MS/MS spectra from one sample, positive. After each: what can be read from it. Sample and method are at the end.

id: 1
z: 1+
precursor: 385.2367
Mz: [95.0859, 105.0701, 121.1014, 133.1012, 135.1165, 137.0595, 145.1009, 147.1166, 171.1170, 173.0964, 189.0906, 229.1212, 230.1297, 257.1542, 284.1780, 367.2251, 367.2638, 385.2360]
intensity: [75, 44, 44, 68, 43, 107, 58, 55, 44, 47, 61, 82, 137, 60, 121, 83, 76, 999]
annotation: ["C7H11+", "C8H9+", "C9H13+", "C10H13+", "C10H15+", "C8H9O2+", "C11H13+", "C11H15+", "C13H15+", "C12H13O+", "C12H13O2+", null, "C15H18O2+•", "C17H21O2+", "C19H24O2+•", null, null, "C24H33O4+ precursor"]
Call: Composition C24H33O4+; not identified further. Confidence 0.92. Retention time: 5.4 min.

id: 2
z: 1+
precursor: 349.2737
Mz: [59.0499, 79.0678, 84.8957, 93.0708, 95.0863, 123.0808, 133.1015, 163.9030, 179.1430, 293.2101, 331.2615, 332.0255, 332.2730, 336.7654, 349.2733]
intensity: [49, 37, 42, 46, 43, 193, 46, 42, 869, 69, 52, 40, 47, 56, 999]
annotation: ["C3H7O+", null, null, "C7H9+", "C7H11+", "C8H11O+", "C10H13+", null, "C12H19O+", null, null, null, null, null, "C22H37O3+ precursor"]
Call: Ion C22H37O3+, likely [M+H]+ of C22H36O3; structure open. Confidence 0.91. Retention time: 7.0 min.
Possible structures for C22H36O3 [M+H]+ (probability): 12,15-Epoxy-13,14-dimethyleicosa-10,12,14-trienoic acid, CCCCCc1oc(C=CCCCCCCCCC(=O)O)c(C)c1C: 0.50 | 10-(4-octylfuran-3-yl)dec-8-enoic acid, CCCCCCCCc1cocc1CC=CCCCCCCC(=O)O: 0.04 | none of these: 0.46

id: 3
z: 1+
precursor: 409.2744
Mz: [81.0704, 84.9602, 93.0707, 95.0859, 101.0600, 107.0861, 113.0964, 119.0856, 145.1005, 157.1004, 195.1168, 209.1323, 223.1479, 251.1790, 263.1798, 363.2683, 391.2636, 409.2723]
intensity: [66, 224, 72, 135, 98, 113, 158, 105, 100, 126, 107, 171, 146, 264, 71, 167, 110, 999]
annotation: ["C6H9+", null, "C7H9+", "C7H11+", "C5H9O2+", "C8H11+", "C7H13O+", "C9H11+", "C11H13+", "C12H13+", "C15H15+", "C16H17+", "C17H19+", "C19H23+", "C20H23+", "C26H35O+ (loss of CH2O2)", "C27H35O2+ (loss of H2O)", "C27H37O3+ precursor"]
Call: Composition C27H37O3+; not identified further. Confidence 0.98. Retention time: 3.5 min.

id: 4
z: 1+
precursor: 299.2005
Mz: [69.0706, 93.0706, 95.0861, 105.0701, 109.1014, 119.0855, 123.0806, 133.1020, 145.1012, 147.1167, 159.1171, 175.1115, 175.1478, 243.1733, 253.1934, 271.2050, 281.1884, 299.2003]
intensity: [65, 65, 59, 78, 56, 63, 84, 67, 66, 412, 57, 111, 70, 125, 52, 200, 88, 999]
annotation: ["C5H9+", "C7H9+", "C7H11+", "C8H9+", "C8H13+", "C9H11+", "C8H11O+", "C10H13+", "C11H13+", "C11H15+", "C12H15+", "C12H15O+", "C13H19+", null, null, "C19H27O+ (loss of CO)", null, "C20H27O2+ precursor"]
Call: Composition C20H27O2+; not identified further. Confidence 1.00. Retention time: 4.8 min.

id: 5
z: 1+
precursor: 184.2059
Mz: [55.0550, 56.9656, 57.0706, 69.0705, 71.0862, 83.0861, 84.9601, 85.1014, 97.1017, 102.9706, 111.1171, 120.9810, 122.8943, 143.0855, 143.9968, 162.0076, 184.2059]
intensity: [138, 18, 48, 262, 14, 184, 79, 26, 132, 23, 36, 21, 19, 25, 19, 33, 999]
annotation: ["C4H7+", null, "C4H9+", "C5H9+", "C5H11+", "C6H11+", null, "C6H13+ (loss of C6H13N)", "C7H13+ (loss of C5H13N)", null, "C8H15+ (loss of C4H11N)", null, null, null, null, null, "C12H26N+ precursor"]
Call: Composition C12H26N+; not identified further. Confidence 1.00. Retention time: 4.5 min.

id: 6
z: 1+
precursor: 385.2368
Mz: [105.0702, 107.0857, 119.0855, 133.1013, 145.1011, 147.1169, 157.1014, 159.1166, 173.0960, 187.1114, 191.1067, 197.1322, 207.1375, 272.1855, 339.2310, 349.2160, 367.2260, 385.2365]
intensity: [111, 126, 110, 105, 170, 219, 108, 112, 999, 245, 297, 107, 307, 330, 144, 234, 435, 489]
annotation: ["C8H9+", "C8H11+", "C9H11+", "C10H13+", "C11H13+", "C11H15+", "C12H13+", "C12H15+", "C12H13O+", "C13H15O+", "C12H15O2+", "C15H17+", "C13H19O2+", null, null, "C24H29O2+ (loss of 2 H2O)", "C24H31O3+ (loss of H2O)", "C24H33O4+ precursor"]
Call: Composition C24H33O4+; not identified further. Confidence 0.99. Retention time: 4.2 min.

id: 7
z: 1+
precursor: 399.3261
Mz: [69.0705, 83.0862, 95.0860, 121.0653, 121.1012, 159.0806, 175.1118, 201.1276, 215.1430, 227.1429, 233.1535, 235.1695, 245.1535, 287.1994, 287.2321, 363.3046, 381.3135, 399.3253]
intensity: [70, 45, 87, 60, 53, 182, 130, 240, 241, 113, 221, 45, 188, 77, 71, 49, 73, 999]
annotation: ["C5H9+", "C6H11+", "C7H11+", "C8H9O+", "C9H13+", "C11H11O+", "C12H15O+", "C14H17O+", "C15H19O+", "C16H19O+", "C15H21O2+", "C15H23O2+", "C16H21O2+", null, null, "C27H39+ (loss of 2 H2O)", null, "C27H43O2+ precursor"]
Call: Tentative composition C27H43O2+. Confidence 0.74. Retention time: 7.4 min.

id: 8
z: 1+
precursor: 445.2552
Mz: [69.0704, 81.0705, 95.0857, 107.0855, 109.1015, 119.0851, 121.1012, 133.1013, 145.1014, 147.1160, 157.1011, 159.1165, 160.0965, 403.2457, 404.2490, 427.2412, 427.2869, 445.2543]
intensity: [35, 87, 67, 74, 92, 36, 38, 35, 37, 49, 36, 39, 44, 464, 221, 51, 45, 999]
annotation: ["C5H9+", "C6H9+", "C7H11+", "C8H11+", "C8H13+", "C9H11+", "C9H13+", "C10H13+", "C11H13+", "C11H15+", "C12H13+", "C12H15+", null, "C22H36NaO5+ (loss of C2H2O)", null, null, null, "C24H38NaO6+ precursor"]
Call: Ion C24H38NaO6+, likely [M+Na]+ of C24H38O6; structure open. Confidence 0.91. Retention time: 4.0 min.
Possible structures for C24H38O6 [M+Na]+ (probability): CC(C=CC(=O)O)C1CCC2C3C(O)C(O)C4CC(O)CCC4(C)C3CC(O)C12C: 0.10 | CC(CCC(=O)O)C1CCC2C3C(O)CC4CC(O)CCC4(C)C3CC(=O)OC12C: 0.08 | CC(CO)C1C(O)CC2C3CCC4C(C)(C)OC5CC(=O)OC54CC3(O)CCC21C: 0.04 | none of these: 0.78

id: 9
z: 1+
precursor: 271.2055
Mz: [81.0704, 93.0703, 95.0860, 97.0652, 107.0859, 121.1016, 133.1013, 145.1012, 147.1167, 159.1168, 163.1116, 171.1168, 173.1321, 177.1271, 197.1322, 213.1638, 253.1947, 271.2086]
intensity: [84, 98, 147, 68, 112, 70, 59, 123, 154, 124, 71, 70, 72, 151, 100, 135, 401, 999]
annotation: ["C6H9+", "C7H9+", "C7H11+", "C6H9O+", "C8H11+", "C9H13+", "C10H13+", "C11H13+", "C11H15+", "C12H15+", "C11H15O+", "C13H15+", "C13H17+ (loss of C6H10O)", null, "C15H17+ (loss of C4H10O)", "C16H21+ (loss of C3H6O)", "C19H25+ (loss of H2O)", "C19H27O+ precursor"]
Call: Neutral formula C19H28O2 ([M+H-H2O]+); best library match Dehydroepiandrosterone, SMILES CC12CCC3C(CC=C4CC(O)CCC43C)C1CCC2=O. No standard was run, so an isomer is possible. Belongs to Lipids and lipid-like molecules > Steroids and steroid derivatives. Retention time: 4.7 min.

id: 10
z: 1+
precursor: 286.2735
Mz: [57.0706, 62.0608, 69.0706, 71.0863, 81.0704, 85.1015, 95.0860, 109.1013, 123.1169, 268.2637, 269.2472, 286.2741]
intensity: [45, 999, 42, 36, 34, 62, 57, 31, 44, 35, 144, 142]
annotation: ["C4H9+", "C2H8NO+", "C5H9+", "C5H11+", "C6H9+", "C6H13+", "C7H11+", "C8H13+", null, "C17H34NO+ (loss of H2O)", "C17H33O2+ (loss of NH3)", "C17H36NO2+ precursor"]
Call: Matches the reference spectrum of Pentadecanoyl Ethanolamide. Formula C17H35NO2, ion [M+H]+, structure CCCCCCCCCCCCCCC(=O)NCCO. In shorthand, NAE 15:0. Chain, branch and double-bond positions are not determined. Belongs to Organic nitrogen compounds > Organonitrogen compounds. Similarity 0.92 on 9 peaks. Retention time: 6.7 min.

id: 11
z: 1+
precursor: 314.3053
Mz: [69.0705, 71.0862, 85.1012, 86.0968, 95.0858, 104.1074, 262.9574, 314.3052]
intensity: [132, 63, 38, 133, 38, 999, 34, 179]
annotation: ["C5H9+", "C5H11+", null, "C5H12N+", null, "C5H14NO+", null, "C19H40NO2+ precursor"]
Call: Ion C19H40NO2+, likely [M+H]+ of C19H39NO2; structure open. Confidence 0.97. Retention time: 7.2 min.
Possible structures for C19H39NO2 [M+H]+ (probability): N-[(2R)-1-hydroxy-3-methylbutan-2-yl]tetradecanamide, CCCCCCCCCCCCCC(=O)NC(CO)C(C)C: 0.16 | none of these: 0.84

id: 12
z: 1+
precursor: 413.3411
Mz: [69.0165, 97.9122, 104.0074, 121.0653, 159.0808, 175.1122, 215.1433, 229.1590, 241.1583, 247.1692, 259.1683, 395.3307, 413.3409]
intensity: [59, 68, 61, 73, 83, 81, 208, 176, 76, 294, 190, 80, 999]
annotation: [null, null, null, "C8H9O+", "C11H11O+", "C12H15O+", "C15H19O+", "C16H21O+", "C17H21O+", "C16H23O2+", null, "C28H43O+ (loss of H2O)", "C28H45O2+ precursor"]
Call: Composition C28H45O2+; not identified further. Confidence 0.97. Retention time: 8.5 min.

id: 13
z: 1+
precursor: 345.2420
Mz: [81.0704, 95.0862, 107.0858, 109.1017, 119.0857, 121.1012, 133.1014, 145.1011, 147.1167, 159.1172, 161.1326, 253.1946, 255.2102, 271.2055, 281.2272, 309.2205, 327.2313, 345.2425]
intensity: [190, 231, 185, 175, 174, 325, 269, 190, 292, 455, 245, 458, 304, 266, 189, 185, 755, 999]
annotation: ["C6H9+", "C7H11+", "C8H11+", "C8H13+", "C9H11+", "C9H13+", "C10H13+", "C11H13+", "C11H15+", "C12H15+", "C12H17+", null, "C19H27+ (loss of C3H6O3)", null, "C21H29+ (loss of CH2O2 + H2O)", null, "C22H31O2+ (loss of H2O)", "C22H33O3+ precursor"]
Call: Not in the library, but it fragments like pregnenolone (CC(=O)C1CCC2C3CC=C4CC(O)CCC4(C)C3CCC12C) offset by +27.9949 = +CO. Formula C22H32O3, [M+H]+. The link is tentative. Retention time: 3.9 min.

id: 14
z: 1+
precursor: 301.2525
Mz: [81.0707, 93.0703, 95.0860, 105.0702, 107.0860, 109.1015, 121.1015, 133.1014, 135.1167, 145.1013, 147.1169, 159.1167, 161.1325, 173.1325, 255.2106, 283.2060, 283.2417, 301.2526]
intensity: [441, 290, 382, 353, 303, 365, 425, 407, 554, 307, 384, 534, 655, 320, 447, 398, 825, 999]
annotation: ["C6H9+", "C7H9+", "C7H11+", "C8H9+", "C8H11+", "C8H13+", "C9H13+", "C10H13+", "C10H15+", "C11H13+", "C11H15+", "C12H15+", "C12H17+", "C13H17+", "C19H27+ (loss of C2H6O)", null, "C21H31+ (loss of H2O)", "C21H33O+ precursor"]
Call: Composition C21H33O+; not identified further. Class: Steroids and steroid derivatives. Confidence 1.00. Retention time: 4.5 min.

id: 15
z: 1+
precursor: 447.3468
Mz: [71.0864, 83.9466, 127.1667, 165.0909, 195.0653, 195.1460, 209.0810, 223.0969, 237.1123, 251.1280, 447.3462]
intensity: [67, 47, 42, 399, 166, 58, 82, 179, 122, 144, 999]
annotation: ["C5H11+", null, null, "C10H13O2+", "C10H11O4+", null, "C11H13O4+", "C12H15O4+", "C13H17O4+", "C14H19O4+", "C28H47O4+ precursor"]
Call: Composition C28H47O4+; not identified further. Confidence 0.93. Retention time: 7.8 min.

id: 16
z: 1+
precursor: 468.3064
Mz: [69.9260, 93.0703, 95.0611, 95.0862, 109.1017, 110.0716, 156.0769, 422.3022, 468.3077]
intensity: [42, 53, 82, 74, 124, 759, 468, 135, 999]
annotation: [null, "C7H9+", "C5H7N2+", "C7H11+", "C8H13+", "C5H8N3+", "C6H10N3O2+", "C23H40N3O4+ (loss of CH2O2)", "C24H42N3O6+ precursor"]
Call: Ion C24H42N3O6+, likely [M+H]+ of C24H41N3O6; structure open. Class: Carboxylic acids and derivatives. Confidence 0.94. Retention time: 3.7 min.

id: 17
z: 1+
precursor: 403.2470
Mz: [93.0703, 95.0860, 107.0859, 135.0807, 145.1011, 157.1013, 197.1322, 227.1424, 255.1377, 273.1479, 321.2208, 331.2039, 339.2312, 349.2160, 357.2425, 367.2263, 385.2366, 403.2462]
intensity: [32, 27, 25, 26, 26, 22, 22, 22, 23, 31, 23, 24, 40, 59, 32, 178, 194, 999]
annotation: ["C7H9+", "C7H11+", "C8H11+", "C9H11O+", "C11H13+", "C12H13+", "C15H17+", "C16H19O+", "C17H19O2+", "C17H21O3+", "C23H29O+ (loss of CH6O4)", null, "C23H31O2+ (loss of CH2O2 + H2O)", "C24H29O2+ (loss of 3 H2O)", "C23H33O3+ (loss of CH2O2)", "C24H31O3+ (loss of 2 H2O)", "C24H33O4+ (loss of H2O)", "C24H35O5+ precursor"]
Call: Composition C24H35O5+; not identified further. Class: Steroids and steroid derivatives. Confidence 1.00. Retention time: 4.1 min.

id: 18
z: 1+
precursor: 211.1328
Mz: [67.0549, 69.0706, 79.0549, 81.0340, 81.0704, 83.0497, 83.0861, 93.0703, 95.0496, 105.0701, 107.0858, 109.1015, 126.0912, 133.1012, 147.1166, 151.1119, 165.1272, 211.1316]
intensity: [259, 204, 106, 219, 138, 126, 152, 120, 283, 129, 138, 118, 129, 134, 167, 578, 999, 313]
annotation: ["C5H7+", "C5H9+", "C6H7+", "C5H5O+", "C6H9+", "C5H7O+", "C6H11+", "C7H9+", "C6H7O+", "C8H9+", "C8H11+", "C8H13+", null, "C10H13+ (loss of C2H6O3)", "C11H15+ (loss of CH2O2 + H2O)", "C10H15O+ (loss of C2H4O2)", "C11H17O+ (loss of CH2O2)", "C12H19O3+ precursor"]
Call: Composition C12H19O3+; not identified further. Confidence 1.00. Retention time: 3.1 min.

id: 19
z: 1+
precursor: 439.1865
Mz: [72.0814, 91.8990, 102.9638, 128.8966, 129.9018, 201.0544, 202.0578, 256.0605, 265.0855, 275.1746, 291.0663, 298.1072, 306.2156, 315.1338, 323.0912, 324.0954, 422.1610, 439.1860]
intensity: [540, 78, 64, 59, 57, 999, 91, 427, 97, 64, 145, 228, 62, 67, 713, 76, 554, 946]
annotation: ["C4H10N+", null, null, null, null, "C12H9O3+", null, "C14H10NO4+", "C17H13O3+", null, "C18H11O4+", "C17H16NO4+", null, "C17H19N2O4+", "C19H15O5+", null, "C24H24NO6+ (loss of NH3)", "C24H27N2O6+ precursor"]
Call: Tentative composition C24H27N2O6+. Confidence 0.88. Retention time: 3.0 min.

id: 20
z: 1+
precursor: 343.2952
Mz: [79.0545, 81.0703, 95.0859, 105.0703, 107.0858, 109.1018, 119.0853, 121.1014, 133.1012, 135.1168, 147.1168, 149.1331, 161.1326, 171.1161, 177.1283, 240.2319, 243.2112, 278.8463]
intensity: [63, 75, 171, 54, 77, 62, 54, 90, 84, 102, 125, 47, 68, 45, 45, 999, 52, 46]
annotation: ["C6H7+", "C6H9+", "C7H11+", "C8H9+", "C8H11+", "C8H13+", "C9H11+", "C9H13+", "C10H13+", "C10H15+", "C11H15+", "C11H17+", "C12H17+", "C13H15+", "C12H17O+", "C15H30NO+", "C18H27+", null]
Call: Composition C19H39N2O3+; not identified further. Class: Carboxylic acids and derivatives. Confidence 1.00. Retention time: 4.9 min.

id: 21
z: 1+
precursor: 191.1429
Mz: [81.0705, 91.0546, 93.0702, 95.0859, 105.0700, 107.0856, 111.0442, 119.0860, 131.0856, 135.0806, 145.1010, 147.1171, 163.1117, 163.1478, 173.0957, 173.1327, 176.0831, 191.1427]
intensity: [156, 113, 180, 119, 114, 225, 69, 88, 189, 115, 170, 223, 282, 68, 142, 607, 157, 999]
annotation: ["C6H9+", "C7H7+", "C7H9+ (loss of C6H10O)", "C7H11+ (loss of C6H8O)", "C8H9+ (loss of C5H10O)", "C8H11+ (loss of C5H8O)", null, "C9H11+ (loss of C4H8O)", "C10H11+ (loss of C3H8O)", "C9H11O+ (loss of C4H8)", "C11H13+ (loss of C2H6O)", "C11H15+ (loss of C2H4O)", "C11H15O+ (loss of C2H4)", "C12H19+ (loss of CO)", null, "C13H17+ (loss of H2O)", null, "C13H19O+ precursor"]
Call: Composition C13H19O+; not identified further. Confidence 1.00. Retention time: 8.2 min.

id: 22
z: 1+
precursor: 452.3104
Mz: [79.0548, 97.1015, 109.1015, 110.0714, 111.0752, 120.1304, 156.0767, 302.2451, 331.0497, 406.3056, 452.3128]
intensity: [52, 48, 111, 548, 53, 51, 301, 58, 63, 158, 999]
annotation: ["C6H7+", "C7H13+", "C8H13+", "C5H8N3+", null, null, "C6H10N3O2+", null, null, "C23H40N3O3+ (loss of CH2O2)", "C24H42N3O5+ precursor"]
Call: Ion C24H42N3O5+, likely [M+H]+ of C24H41N3O5; structure open. Class: Carboxylic acids and derivatives. Confidence 0.90. Retention time: 4.1 min.
Possible structures for C24H41N3O5 [M+H]+ (probability): O=C(O)CCCCCCCCCCCCCCCCC(=O)NC(Cc1cnc[nH]1)C(=O)O (in silico): 0.12 | O=C(CCCCCCCC1OC1CCCCCCCCO)NC(Cc1cnc[nH]1)C(=O)O (in silico): 0.04 | none of these: 0.84

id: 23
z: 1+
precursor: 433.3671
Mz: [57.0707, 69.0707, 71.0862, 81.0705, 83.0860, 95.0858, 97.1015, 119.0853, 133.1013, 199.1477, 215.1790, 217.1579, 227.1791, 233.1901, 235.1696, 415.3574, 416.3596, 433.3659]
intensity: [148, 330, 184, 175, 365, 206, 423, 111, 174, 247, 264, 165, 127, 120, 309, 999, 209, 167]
annotation: ["C4H9+", "C5H9+", "C5H11+", "C6H9+", "C6H11+", "C7H11+", "C7H13+", "C9H11+", "C10H13+", "C15H19+", "C16H23+", null, "C17H23+", "C16H25O+", "C15H23O2+", "C28H47O2+ (loss of H2O)", null, "C28H49O3+ precursor"]
Call: Tentative composition C28H49O3+. Confidence 0.74. Retention time: 7.0 min.

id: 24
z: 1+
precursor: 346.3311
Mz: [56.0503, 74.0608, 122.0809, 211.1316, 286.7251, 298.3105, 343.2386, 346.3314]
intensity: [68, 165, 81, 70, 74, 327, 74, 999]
annotation: ["C3H6N+", "C3H8NO+", "C4H12NO3+", null, null, "C19H40NO+ (loss of CH4O2)", null, "C20H44NO3+ precursor"]
Call: Composition C20H44NO3+; not identified further. Confidence 0.98. Retention time: 6.4 min.
Possible structures for C20H44NO3 [M]+ (probability): CCCCCCCCCCCCCCCC[N+](O)(CCO)CCO (in silico): 0.16 | CCCCCCCCCCCCCCCC[N+](CO)(CO)CCO (in silico): 0.03 | none of these: 0.81

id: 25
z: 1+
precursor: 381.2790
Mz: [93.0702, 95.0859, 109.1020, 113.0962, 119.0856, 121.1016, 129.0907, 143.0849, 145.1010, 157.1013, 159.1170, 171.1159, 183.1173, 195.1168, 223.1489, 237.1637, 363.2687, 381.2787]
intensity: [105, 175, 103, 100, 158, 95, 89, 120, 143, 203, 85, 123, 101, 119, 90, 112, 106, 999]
annotation: ["C7H9+", "C7H11+", "C8H13+", "C7H13O+", "C9H11+", "C9H13+", "C7H13O2+", "C11H11+", "C11H13+", "C12H13+", "C12H15+", null, "C14H15+", "C15H15+", "C17H19+", "C18H21+", "C26H35O+ (loss of H2O)", "C26H37O2+ precursor"]
Call: Composition C26H37O2+; not identified further. Confidence 0.99. Retention time: 3.6 min.

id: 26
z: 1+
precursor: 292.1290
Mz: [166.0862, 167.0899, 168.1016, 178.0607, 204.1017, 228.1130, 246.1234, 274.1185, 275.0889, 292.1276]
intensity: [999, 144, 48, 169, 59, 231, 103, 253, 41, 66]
annotation: ["C9H12NO2+", null, "C9H14NO2+", "C8H8N3O2+", "C12H14NO2+ (loss of C2H4N2O2)", "C13H14N3O+ (loss of CH2O2 + H2O)", "C13H16N3O2+ (loss of CH2O2)", "C14H16N3O3+ (loss of H2O)", null, "C14H18N3O4+ precursor"]
Call: Ion C14H18N3O4+, likely [M+H]+ of C14H17N3O4; structure open. Confidence 0.90. Retention time: 3.0 min.

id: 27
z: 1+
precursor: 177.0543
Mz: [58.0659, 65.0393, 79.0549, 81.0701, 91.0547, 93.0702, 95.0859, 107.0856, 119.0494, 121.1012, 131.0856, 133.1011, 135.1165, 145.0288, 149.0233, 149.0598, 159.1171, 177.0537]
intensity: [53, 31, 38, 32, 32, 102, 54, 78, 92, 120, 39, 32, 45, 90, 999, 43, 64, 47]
annotation: [null, null, null, null, null, "C7H9+ (loss of C3O3)", null, null, "C8H7O+ (loss of C2H2O2)", null, null, null, null, "C9H5O2+ (loss of CH4O)", "C8H5O3+ (loss of C2H4)", "C9H9O2+ (loss of CO)", null, "C10H9O3+ precursor"]
Call: Composition C10H9O3+; not identified further. Confidence 0.96. Retention time: 5.0 min.
Possible structures for C10H10O4 [M+H-H2O]+ (probability): Monoethyl phthalate, CCOC(=O)c1ccccc1C(=O)O: 0.19 | none of these: 0.81

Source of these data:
Organism: Rattus norvegicus
Mass spectrometer: Q Exactive
Extract: methanol-water methanol-water (1:1)
Time: time point 3
Strain: Sprague Dawley
Treatment: prebiotic diet (GOS and polydextrose)
Latitude and longitude as deposited: 42.06 N, 87.67 W
Sleep: ad libitum
Material: feces
Method: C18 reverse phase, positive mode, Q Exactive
Dataset: ONR Primary - Stool and Plasma
Accession: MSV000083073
